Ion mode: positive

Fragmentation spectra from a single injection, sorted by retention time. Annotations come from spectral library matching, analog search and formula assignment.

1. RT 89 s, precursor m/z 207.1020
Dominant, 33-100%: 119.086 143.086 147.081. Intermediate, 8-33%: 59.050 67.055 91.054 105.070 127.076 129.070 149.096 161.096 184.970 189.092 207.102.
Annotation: Composition C12H15O3+; not identified further. Confidence 0.99.
Annotated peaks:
- 59.050 = C3H7O+ loss of C9H8O2
- 67.055 = C5H7+ loss of C7H8O3
- 91.054 = C7H7+ loss of C5H8O3
- 105.070 = C8H9+ loss of C4H6O3
- 119.086 = C9H11+ loss of C3H4O3
- 127.076 = C7H11O2+ loss of C5H4O
- 129.070 = C10H9+ loss of C2H6O3
- 143.086 = C11H11+ loss of CH2O2 + H2O
- 147.081 = C10H11O+ loss of C2H4O2
- 149.096 = C10H13O+ loss of C2H2O2
- 161.096 = C11H13O+ loss of CH2O2
- 189.092 = C12H13O2+ loss of H2O
- 207.102 = precursor

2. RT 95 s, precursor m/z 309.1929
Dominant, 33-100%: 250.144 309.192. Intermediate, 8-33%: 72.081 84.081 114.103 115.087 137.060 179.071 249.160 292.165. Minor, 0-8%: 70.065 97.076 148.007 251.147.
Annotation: Likely formula C15H24N4O3 ([M+H]+, ion C15H25N4O3+). Confidence 0.97.
Annotated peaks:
- 70.065 = C4H8N+
- 72.081 = C4H10N+
- 84.081 = C5H10N+
- 97.076 = C5H9N2+
- 114.103 = C5H12N3+ loss of C10H13NO3
- 115.087 = C5H11N2O+ loss of C10H14N2O2
- 137.060 = C8H9O2+ loss of C7H16N4O
- 179.071 = C10H11O3+ loss of C5H14N4
- 249.160 = C14H21N2O2+ loss of CH4N2O
- 250.144 = C14H20NO3+ loss of CH5N3
- 292.165 = C15H22N3O3+ loss of NH3
- 309.192 = precursor
Candidates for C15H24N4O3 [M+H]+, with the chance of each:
- COc1cc(CCC(=O)NCCCCNC(=N)N)ccc1O (in silico) 0.13
- COc1ccc(CCC(=O)NCCCCNC(=N)N)cc1O (in silico) 0.07
- something else 0.80

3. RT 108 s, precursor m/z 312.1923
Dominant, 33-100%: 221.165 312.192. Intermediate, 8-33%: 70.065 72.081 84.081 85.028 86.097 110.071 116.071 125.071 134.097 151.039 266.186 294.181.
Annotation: Likely formula C15H25N3O4 ([M+H]+, ion C15H26N3O4+). Confidence 0.87.
Annotated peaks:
- 70.065 = C4H8N+
- 72.081 = C4H10N+
- 84.081 = C5H10N+
- 85.028 = C4H5O2+
- 86.097 = C5H12N+
- 110.071 = C5H8N3+
- 116.071 = C5H10NO2+ loss of C10H16N2O2
- 125.071 = C6H9N2O+ loss of C9H17NO3
- 134.097 = C9H12N+ loss of C6H14N2O4
- 151.039 = C8H7O3+ loss of C7H19N3O
- 221.165 = C13H21N2O+ loss of C2H5NO3
- 266.186 = C14H24N3O2+ loss of CH2O2
- 294.181 = C15H24N3O3+ loss of H2O
- 312.192 = precursor
Candidates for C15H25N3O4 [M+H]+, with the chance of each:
- CCCCCC1OC(O)CC1n1cnc(CC(N)C(=O)O)c1 0.19
- something else 0.81

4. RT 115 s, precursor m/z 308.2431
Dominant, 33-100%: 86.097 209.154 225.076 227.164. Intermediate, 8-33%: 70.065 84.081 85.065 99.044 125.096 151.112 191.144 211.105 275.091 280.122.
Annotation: Composition C15H34NO5+; not identified further. Confidence 0.93.
Annotated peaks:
- 85.065 = C5H9O+
- 99.044 = C5H7O2+
- 125.096 = C8H13O+ loss of C7H21NO4
- 151.112 = C10H15O+ loss of C5H19NO4
- 191.144 = C13H19O+ loss of C2H15NO4
- 209.154 = C13H21O2+ loss of C2H13NO3
- 227.164 = C13H23O3+ loss of C2H11NO2

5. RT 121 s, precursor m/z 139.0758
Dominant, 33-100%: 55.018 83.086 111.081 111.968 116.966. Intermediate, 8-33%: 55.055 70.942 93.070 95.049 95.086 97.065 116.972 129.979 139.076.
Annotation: Composition C8H11O2+; not identified further. Confidence 0.96.
Annotated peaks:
- 55.018 = C3H3O+ loss of C5H8O
- 55.055 = C4H7+ loss of C4H4O2
- 83.086 = C6H11+ loss of C2O2
- 93.070 = C7H9+ loss of CH2O2
- 95.049 = C6H7O+ loss of C2H4O
- 95.086 = C7H11+ loss of CO2
- 97.065 = C6H9O+ loss of C2H2O
- 111.081 = C7H11O+ loss of CO
- 139.076 = precursor

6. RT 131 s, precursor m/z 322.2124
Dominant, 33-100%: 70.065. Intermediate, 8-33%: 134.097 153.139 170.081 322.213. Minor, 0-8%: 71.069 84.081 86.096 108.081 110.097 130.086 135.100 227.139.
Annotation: Tentative composition C17H28N3O3+. Confidence 0.51.
Annotated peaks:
- 70.065 = C4H8N+
- 108.081 = C7H10N+
- 134.097 = C9H12N+ loss of C8H16N2O3
- 153.139 = C9H17N2+ loss of C8H11NO3
- 170.081 = C8H12NO3+ loss of C9H16N2
- 227.139 = C11H19N2O3+ loss of C6H9N
- 322.213 = precursor

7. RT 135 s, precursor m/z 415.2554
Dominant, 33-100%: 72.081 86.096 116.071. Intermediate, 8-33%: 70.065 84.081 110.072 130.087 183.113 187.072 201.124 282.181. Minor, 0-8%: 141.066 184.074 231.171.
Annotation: Likely formula C19H34N4O6 ([M+H]+, ion C19H35N4O6+). Likely class: Polypeptides. Confidence 0.94.
Annotated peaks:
- 70.065 = C4H8N+
- 72.081 = C4H10N+
- 84.081 = C5H10N+
- 86.096 = C5H12N+
- 110.072 = C5H8N3+
- 116.071 = C5H10NO2+
- 130.087 = C6H12NO2+
- 141.066 = C6H9N2O2+
- 183.113 = C9H15N2O2+
- 187.072 = C7H11N2O4+
- 201.124 = C9H17N2O3+
- 231.171 = C11H23N2O3+ loss of C8H12N2O3
- 282.181 = C14H24N3O3+ loss of C5H11NO3
Candidates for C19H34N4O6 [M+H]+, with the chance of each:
- CCC(C)C(N)C(=O)NC(CO)C(=O)NC(C(=O)N1CCCC1C(=O)O)C(C)C (in silico) 0.16
- something else 0.84

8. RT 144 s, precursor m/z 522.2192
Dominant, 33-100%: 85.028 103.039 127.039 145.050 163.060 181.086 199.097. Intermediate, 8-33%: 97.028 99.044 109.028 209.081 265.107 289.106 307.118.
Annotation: Likely formula C22H32O13 ([M+NH4]+, ion C22H36NO13+). Confidence 0.98.
Annotated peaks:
- 85.028 = C4H5O2+
- 97.028 = C5H5O2+
- 99.044 = C5H7O2+
- 103.039 = C4H7O3+
- 109.028 = C6H5O2+
- 127.039 = C6H7O3+
- 145.050 = C6H9O4+
- 163.060 = C6H11O5+
- 181.086 = C10H13O3+
- 199.097 = C10H15O4+
- 209.081 = C11H13O4+
- 265.107 = C14H17O5+

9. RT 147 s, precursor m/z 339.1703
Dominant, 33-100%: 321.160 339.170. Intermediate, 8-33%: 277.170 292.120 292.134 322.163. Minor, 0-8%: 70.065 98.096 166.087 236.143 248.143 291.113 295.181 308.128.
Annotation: Likely formula C20H22N2O3 ([M+H]+, ion C20H23N2O3+). Confidence 0.79.
Annotated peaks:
- 70.065 = C4H8N+
- 98.096 = C6H12N+
- 166.087 = C9H12NO2+ loss of C11H11NO
- 236.143 = C17H18N+ loss of C3H5NO3
- 248.143 = C18H18N+ loss of C2H5NO3
- 277.170 = C19H21N2+ loss of CH2O3
- 291.113 = C18H15N2O2+ loss of C2H8O
- 292.120 = C18H16N2O2+•
- 292.134 = C19H18NO2+ loss of CH5NO
- 295.181 = C19H23N2O+ loss of CO2
- 308.128 = C19H18NO3+ loss of CH5N
- 321.160 = C20H21N2O2+ loss of H2O
- 339.170 = precursor

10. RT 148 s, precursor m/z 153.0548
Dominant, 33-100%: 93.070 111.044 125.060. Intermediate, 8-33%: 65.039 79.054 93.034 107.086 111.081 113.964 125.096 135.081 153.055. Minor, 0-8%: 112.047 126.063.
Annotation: Composition C8H9O3+; not identified further. Confidence 1.00.
Annotated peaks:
- 65.039 = C5H5+ loss of C3H4O3
- 79.054 = C6H7+ loss of C2H2O3
- 93.034 = C6H5O+ loss of C2H4O2
- 111.044 = C6H7O2+ loss of C2H2O
- 125.060 = C7H9O2+ loss of CO
- 153.055 = precursor

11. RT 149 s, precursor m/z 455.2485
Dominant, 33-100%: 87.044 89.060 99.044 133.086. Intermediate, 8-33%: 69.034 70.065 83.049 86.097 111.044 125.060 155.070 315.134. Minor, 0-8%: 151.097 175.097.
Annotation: Composition C20H39O11+; not identified further. Confidence 0.94.
Annotated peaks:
- 69.034 = C4H5O+
- 83.049 = C5H7O+
- 87.044 = C4H7O2+
- 89.060 = C4H9O2+
- 99.044 = C5H7O2+
- 111.044 = C6H7O2+
- 125.060 = C7H9O2+
- 133.086 = C6H13O3+
- 151.097 = C6H15O4+
- 155.070 = C8H11O3+
- 175.097 = C8H15O4+

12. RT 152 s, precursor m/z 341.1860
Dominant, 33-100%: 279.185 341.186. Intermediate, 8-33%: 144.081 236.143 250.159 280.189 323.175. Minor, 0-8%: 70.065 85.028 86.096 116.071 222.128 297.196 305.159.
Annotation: Likely formula C20H24N2O3 ([M+H]+, ion C20H25N2O3+). Likely class: Eburnan-type alkaloids. Confidence 0.93.
Annotated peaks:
- 70.065 = C4H8N+
- 85.028 = C4H5O2+
- 86.096 = C5H12N+
- 116.071 = C5H10NO2+
- 144.081 = C10H10N+ loss of C10H15NO3
- 222.128 = C16H16N+ loss of C4H9NO3
- 236.143 = C17H18N+ loss of C3H7NO3
- 250.159 = C18H20N+ loss of C2H5NO3
- 279.185 = C19H23N2+ loss of CH2O3
- 297.196 = C19H25N2O+ loss of CO2
- 323.175 = C20H23N2O2+ loss of H2O
- 341.186 = precursor
Candidates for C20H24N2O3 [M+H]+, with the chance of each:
- CCC12CCCN3CCc4c(n(c5ccccc45)C(O)(C(=O)O)C1)C32 0.39
- something else 0.61

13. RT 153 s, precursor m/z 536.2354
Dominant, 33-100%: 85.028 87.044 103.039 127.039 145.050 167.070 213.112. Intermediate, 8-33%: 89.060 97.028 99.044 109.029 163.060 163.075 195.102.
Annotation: Likely formula C23H34O13 ([M+NH4]+, ion C23H38NO13+). Confidence 0.91.
Annotated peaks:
- 85.028 = C4H5O2+
- 87.044 = C4H7O2+
- 89.060 = C4H9O2+
- 97.028 = C5H5O2+
- 99.044 = C5H7O2+
- 103.039 = C4H7O3+
- 109.029 = C6H5O2+
- 127.039 = C6H7O3+
- 145.050 = C6H9O4+
- 163.060 = C6H11O5+
- 163.075 = C10H11O2+
- 167.070 = C9H11O3+
- 195.102 = C11H15O3+
- 213.112 = C11H17O4+

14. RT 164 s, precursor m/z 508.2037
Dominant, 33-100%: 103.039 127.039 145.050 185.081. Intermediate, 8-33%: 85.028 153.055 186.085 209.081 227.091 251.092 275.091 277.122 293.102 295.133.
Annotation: Likely formula C21H30O13 ([M+NH4]+, ion C21H34NO13+). Likely class: Saccharolipids. Confidence 1.00.
Annotated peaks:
- 85.028 = C4H5O2+
- 103.039 = C4H7O3+
- 127.039 = C6H7O3+
- 145.050 = C6H9O4+
- 153.055 = C8H9O3+
- 185.081 = C9H13O4+
- 209.081 = C11H13O4+
- 227.091 = C11H15O5+
- 251.092 = C13H15O5+
- 275.091 = C15H15O5+
- 277.122 = C19H17O2+
- 295.133 = C19H19O3+
Candidates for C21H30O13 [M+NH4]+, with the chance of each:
- COc1cc(OC2OC(COC(=O)CC(C)(O)CC(=O)O)C(O)C(O)C2O)cc(OC)c1OC (in silico) 0.22
- something else 0.78

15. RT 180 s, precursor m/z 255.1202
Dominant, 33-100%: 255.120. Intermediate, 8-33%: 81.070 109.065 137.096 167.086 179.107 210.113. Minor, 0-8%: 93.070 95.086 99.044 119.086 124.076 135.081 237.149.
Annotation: Likely formula C11H20O5 ([M+Na]+, ion C11H20NaO5+). This ion alone may not settle the call. Confidence 0.93.
Annotated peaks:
- 81.070 = C6H9+ loss of C5H11NaO5
- 93.070 = C7H9+ loss of C4H11NaO5
- 95.086 = C7H11+ loss of C4H9NaO5
- 99.044 = C5H7O2+ loss of C6H13NaO3
- 109.065 = C7H9O+ loss of C4H11NaO4
- 119.086 = C9H11+ loss of C2H9NaO5
- 135.081 = C9H11O+ loss of C2H9NaO4
- 137.096 = C9H13O+ loss of C2H7NaO4
- 179.107 = C11H15O2+ loss of H5NaO3
- 255.120 = precursor

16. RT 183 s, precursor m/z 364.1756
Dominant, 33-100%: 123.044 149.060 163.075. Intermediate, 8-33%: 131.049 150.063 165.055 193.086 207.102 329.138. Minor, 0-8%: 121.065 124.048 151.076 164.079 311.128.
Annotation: Likely formula C19H22O6 ([M+NH4]+, ion C19H26NO6+). Likely class: Diarylheptanoids. Confidence 0.99.
Annotated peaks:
- 121.065 = C8H9O+
- 123.044 = C7H7O2+
- 131.049 = C9H7O+
- 149.060 = C9H9O2+
- 163.075 = C10H11O2+
- 165.055 = C9H9O3+ loss of C10H17NO3
- 193.086 = C11H13O3+ loss of C8H13NO3
- 207.102 = C12H15O3+ loss of C7H11NO3
- 311.128 = C19H19O4+ loss of 2 H2O + NH3
- 329.138 = C19H21O5+ loss of H2O + NH3
Candidates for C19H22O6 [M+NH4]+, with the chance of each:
- Hirsutanonol, O=C(CCc1ccc(O)c(O)c1)CC(O)CCc1ccc(O)c(O)c1 0.42
- 1,7-bis(3,4-dihydroxyphenyl)-6-hydroxyheptan-3-one, O=C(CCc1ccc(O)c(O)c1)CCC(O)Cc1ccc(O)c(O)c1 0.28
- something else 0.30

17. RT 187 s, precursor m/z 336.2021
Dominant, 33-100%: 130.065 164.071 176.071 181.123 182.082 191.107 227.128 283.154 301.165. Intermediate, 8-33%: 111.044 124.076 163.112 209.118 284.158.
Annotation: Composition C15H30NO7+; not identified further. Confidence 0.99.
Annotated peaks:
- 111.044 = C6H7O2+
- 163.112 = C11H15O+ loss of C4H15NO6
- 164.071 = C9H10NO2+ loss of C6H20O5
- 176.071 = C10H10NO2+ loss of C5H20O5
- 181.123 = C11H17O2+ loss of C4H13NO5
- 182.082 = C9H12NO3+ loss of C6H18O4
- 191.107 = C12H15O2+ loss of C3H15NO5
- 209.118 = C12H17O3+ loss of C3H13NO4
- 227.128 = C12H19O4+ loss of C3H11NO3
- 283.154 = C15H23O5+ loss of 2 H2O + NH3
- 301.165 = C15H25O6+ loss of H2O + NH3

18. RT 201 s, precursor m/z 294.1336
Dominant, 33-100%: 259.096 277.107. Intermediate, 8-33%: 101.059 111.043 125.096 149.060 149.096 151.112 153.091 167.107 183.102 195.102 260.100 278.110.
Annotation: Likely formula C15H16O5 ([M+NH4]+, ion C15H20NO5+). Confidence 0.99.
Annotated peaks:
- 101.059 = C5H9O2+ loss of C10H11NO3
- 111.043 = C6H7O2+ loss of C9H13NO3
- 125.096 = C8H13O+ loss of C7H7NO4
- 149.060 = C9H9O2+ loss of C6H11NO3
- 149.096 = C10H13O+ loss of C5H7NO4
- 151.112 = C10H15O+ loss of C5H5NO4
- 153.091 = C9H13O2+ loss of C6H7NO3
- 167.107 = C10H15O2+ loss of C5H5NO3
- 183.102 = C10H15O3+ loss of C5H5NO2
- 195.102 = C11H15O3+ loss of C4H5NO2
- 259.096 = C15H15O4+ loss of H2O + NH3
- 277.107 = C15H17O5+ loss of NH3
Candidates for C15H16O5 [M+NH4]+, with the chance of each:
- CC(=CC(=O)CC(C)c1ccc(C(=O)O)cc1)C(=O)O (in silico) 0.13
- something else 0.87

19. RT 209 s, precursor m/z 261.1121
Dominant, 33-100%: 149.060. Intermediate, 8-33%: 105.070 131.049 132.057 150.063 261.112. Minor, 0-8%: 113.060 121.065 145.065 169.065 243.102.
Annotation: Composition C15H17O4+; not identified further. Likely class: Prenol lipids. Confidence 1.00.
Annotated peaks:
- 105.070 = C8H9+ loss of C7H8O4
- 113.060 = C6H9O2+ loss of C9H8O2
- 121.065 = C8H9O+ loss of C7H8O3
- 131.049 = C9H7O+ loss of C6H10O3
- 145.065 = C10H9O+ loss of C5H8O3
- 149.060 = C9H9O2+ loss of C6H8O2
- 243.102 = C15H15O3+ loss of H2O
- 261.112 = precursor

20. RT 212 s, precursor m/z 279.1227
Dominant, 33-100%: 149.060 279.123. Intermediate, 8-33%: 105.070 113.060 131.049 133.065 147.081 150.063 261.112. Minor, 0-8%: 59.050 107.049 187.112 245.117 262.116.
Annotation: Likely formula C15H18O5 ([M+H]+, ion C15H19O5+). Confidence 0.87.
Annotated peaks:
- 59.050 = C3H7O+
- 105.070 = C8H9+ loss of C7H10O5
- 107.049 = C7H7O+ loss of C8H12O4
- 113.060 = C6H9O2+ loss of C9H10O3
- 131.049 = C9H7O+ loss of C6H12O4
- 133.065 = C9H9O+ loss of C6H10O4
- 147.081 = C10H11O+ loss of C5H8O4
- 149.060 = C9H9O2+ loss of C6H10O3
- 187.112 = C13H15O+ loss of C2H4O4
- 261.112 = C15H17O4+ loss of H2O
- 279.123 = precursor
Candidates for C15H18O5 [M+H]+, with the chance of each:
- CC(CC(=O)CC(C)c1ccc(C(=O)O)cc1)C(=O)O (in silico) 0.15
- something else 0.85

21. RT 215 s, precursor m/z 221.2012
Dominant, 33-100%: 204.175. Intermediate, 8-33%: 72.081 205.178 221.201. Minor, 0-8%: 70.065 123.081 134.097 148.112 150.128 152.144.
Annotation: Likely formula C14H24N2 ([M+H]+, ion C14H25N2+). Confidence 0.92.
Annotated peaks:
- 70.065 = C4H8N+ loss of C10H17N
- 72.081 = C4H10N+ loss of C10H15N
- 148.112 = C10H14N+ loss of C4H11N
- 150.128 = C10H16N+ loss of C4H9N
- 204.175 = C14H22N+ loss of NH3
- 221.201 = precursor

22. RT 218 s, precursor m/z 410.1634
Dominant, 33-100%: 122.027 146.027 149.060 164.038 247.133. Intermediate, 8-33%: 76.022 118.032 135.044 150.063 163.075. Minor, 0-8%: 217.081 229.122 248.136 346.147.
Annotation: Likely formula C20H27NO6S ([M+H]+, ion C20H28NO6S+). Confidence 0.92.
Annotated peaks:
- 76.022 = C2H6NS+
- 118.032 = C4H8NOS+
- 122.027 = C3H8NO2S+
- 135.044 = C8H7O2+
- 146.027 = C5H8NO2S+
- 149.060 = C9H9O2+
- 163.075 = C10H11O2+
- 164.038 = C5H10NO3S+
- 229.122 = C15H17O2+ loss of C5H11NO4S
- 247.133 = C15H19O3+ loss of C5H9NO3S
- 346.147 = C19H24NO3S+ loss of CH2O2 + H2O

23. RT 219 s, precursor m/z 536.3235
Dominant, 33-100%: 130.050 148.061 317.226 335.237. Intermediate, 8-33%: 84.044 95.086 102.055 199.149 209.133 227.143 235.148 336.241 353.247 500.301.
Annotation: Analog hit: Glu-aMCA | CC(CCC(=O)NC(CCC(=O)O)C(=O)O)C1CCC2C3C(O)C(O)C4CC(O)CCC4(C)C3CCC12C | [M+H]+ | delta -2.0157 | -H2. Ion C29H46NO8+, neutral C29H45NO8. The link is tentative.
Annotated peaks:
- 84.044 = C4H6NO+
- 95.086 = C7H11+
- 102.055 = C4H8NO2+
- 130.050 = C5H8NO3+
- 148.061 = C5H10NO4+
- 199.149 = C15H19+
- 209.133 = C16H17+
- 227.143 = C16H19O+
- 235.148 = C18H19+
- 353.247 = C24H33O2+ loss of C5H13NO6
- 500.301 = C29H42NO6+ loss of 2 H2O

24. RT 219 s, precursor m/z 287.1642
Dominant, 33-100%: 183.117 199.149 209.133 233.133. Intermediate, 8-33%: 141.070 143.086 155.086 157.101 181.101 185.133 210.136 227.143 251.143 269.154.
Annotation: Composition C18H23O3+; not identified further. Confidence 1.00.
Annotated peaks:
- 141.070 = C11H9+ loss of C7H14O3
- 143.086 = C11H11+ loss of C7H12O3
- 155.086 = C12H11+ loss of C6H12O3
- 157.101 = C12H13+ loss of C6H10O3
- 181.101 = C14H13+ loss of C4H10O3
- 183.117 = C14H15+ loss of C4H8O3
- 185.133 = C14H17+ loss of C4H6O3
- 199.149 = C15H19+ loss of C3H4O3
- 209.133 = C16H17+ loss of C2H6O3
- 227.143 = C16H19O+ loss of C2H4O2
- 233.133 = C18H17+ loss of 3 H2O
- 251.143 = C18H19O+ loss of 2 H2O
- 269.154 = C18H21O2+ loss of H2O

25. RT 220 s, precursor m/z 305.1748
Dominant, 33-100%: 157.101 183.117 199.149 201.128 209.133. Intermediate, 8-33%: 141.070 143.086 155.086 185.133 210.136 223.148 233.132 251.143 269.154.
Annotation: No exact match. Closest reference: Compactin diol lactone, CC1C=CC2=CCCC(O)C2C1CCC1CC(O)CC(=O)O1 ([M+H]+ 307.1904), shifted by -2.0157 (-H2). Formula C18H24O4, [M+H]+. The scaffold is a hypothesis.
Annotated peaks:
- 141.070 = C11H9+ loss of C7H16O4
- 143.086 = C11H11+ loss of C7H14O4
- 155.086 = C12H11+ loss of C6H14O4
- 157.101 = C12H13+ loss of C6H12O4
- 183.117 = C14H15+ loss of C4H10O4
- 185.133 = C14H17+ loss of C4H8O4
- 199.149 = C15H19+ loss of C3H6O4
- 201.128 = C14H17O+ loss of C4H8O3
- 209.133 = C16H17+ loss of C2H8O4
- 223.148 = C17H19+ loss of CH6O4
- 233.132 = C18H17+ loss of H8O4
- 251.143 = C18H19O+ loss of 3 H2O
- 269.154 = C18H21O2+ loss of 2 H2O

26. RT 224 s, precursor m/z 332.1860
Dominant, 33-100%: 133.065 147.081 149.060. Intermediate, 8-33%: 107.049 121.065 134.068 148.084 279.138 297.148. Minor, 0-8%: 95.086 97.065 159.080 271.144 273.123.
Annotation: Likely formula C19H22O4 ([M+NH4]+, ion C19H26NO4+). Likely class: Diarylheptanoids. Confidence 0.99.
Annotated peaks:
- 95.086 = C7H11+
- 97.065 = C6H9O+
- 107.049 = C7H7O+
- 121.065 = C8H9O+
- 133.065 = C9H9O+ loss of C10H17NO3
- 147.081 = C10H11O+ loss of C9H15NO3
- 149.060 = C9H9O2+ loss of C10H17NO2
- 159.080 = C11H11O+ loss of C8H15NO3
- 279.138 = C19H19O2+ loss of 2 H2O + NH3
- 297.148 = C19H21O3+ loss of H2O + NH3

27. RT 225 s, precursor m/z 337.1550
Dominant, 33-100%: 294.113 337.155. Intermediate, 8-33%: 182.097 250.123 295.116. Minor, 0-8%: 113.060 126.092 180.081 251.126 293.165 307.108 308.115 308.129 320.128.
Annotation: Likely formula C20H20N2O3 ([M+H]+, ion C20H21N2O3+). Confidence 0.85.
Annotated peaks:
- 113.060 = C6H9O2+
- 126.092 = C7H12NO+
- 180.081 = C13H10N+ loss of C7H11NO3
- 182.097 = C13H12N+ loss of C7H9NO3
- 250.123 = C17H16NO+ loss of C3H5NO2
- 293.165 = C19H21N2O+ loss of CO2
- 294.113 = C18H16NO3+ loss of C2H5N
- 307.108 = C18H15N2O3+ loss of C2H6
- 308.129 = C19H18NO3+ loss of CH3N
- 320.128 = C20H18NO3+ loss of NH3
- 337.155 = precursor

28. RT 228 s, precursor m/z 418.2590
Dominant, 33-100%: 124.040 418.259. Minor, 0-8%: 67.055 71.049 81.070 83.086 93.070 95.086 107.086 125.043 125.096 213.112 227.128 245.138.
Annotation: The ion is best explained as C24H36NO5+.
Annotated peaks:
- 67.055 = C5H7+
- 71.049 = C4H7O+
- 81.070 = C6H9+
- 83.086 = C6H11+
- 93.070 = C7H9+
- 95.086 = C7H11+
- 107.086 = C8H11+
- 124.040 = C6H6NO2+
- 125.096 = C8H13O+
- 213.112 = C11H17O4+
- 227.128 = C12H19O4+ loss of C12H17NO
- 418.259 = precursor

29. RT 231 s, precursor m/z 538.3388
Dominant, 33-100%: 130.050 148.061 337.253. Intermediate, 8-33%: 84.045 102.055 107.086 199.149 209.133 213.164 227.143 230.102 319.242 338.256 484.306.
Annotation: Glu-CA, C29H47NO8, [M+H]+, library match (level 2). SMILES CC(CCC(=O)NC(CCC(=O)O)C(=O)O)C1CCC2C3C(O)CC4CC(O)CCC4(C)C3CC(O)C12C Ambiguous: Glu-aMCA (CC(CCC(=O)NC(CCC(=O)O)C(=O)O)C1CCC2C3C(O)C(O)C4CC(O)CCC4(C)C3CCC12C) fits too.
Annotated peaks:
- 84.045 = C4H6NO+
- 102.055 = C4H8NO2+
- 107.086 = C8H11+
- 130.050 = C5H8NO3+
- 148.061 = C5H10NO4+
- 199.149 = C15H19+
- 209.133 = C16H17+
- 213.164 = C16H21+
- 227.143 = C16H19O+
- 230.102 = C10H16NO5+
- 484.306 = C29H42NO5+ loss of 3 H2O

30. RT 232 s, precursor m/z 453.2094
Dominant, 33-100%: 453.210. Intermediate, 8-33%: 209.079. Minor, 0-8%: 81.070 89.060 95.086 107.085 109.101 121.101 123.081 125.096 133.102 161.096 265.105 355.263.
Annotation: Likely formula C21H34O9 ([M+Na]+, ion C21H34NaO9+). Confidence 0.93.
Annotated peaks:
- 81.070 = C6H9+
- 89.060 = C4H9O2+
- 95.086 = C7H11+
- 107.085 = C8H11+
- 109.101 = C8H13+
- 121.101 = C9H13+
- 123.081 = C8H11O+
- 125.096 = C8H13O+
- 133.102 = C10H13+
- 161.096 = C11H13O+
- 209.079 = C9H14NaO4+
- 265.105 = C12H18NaO5+ loss of C9H16O4
- 453.210 = precursor
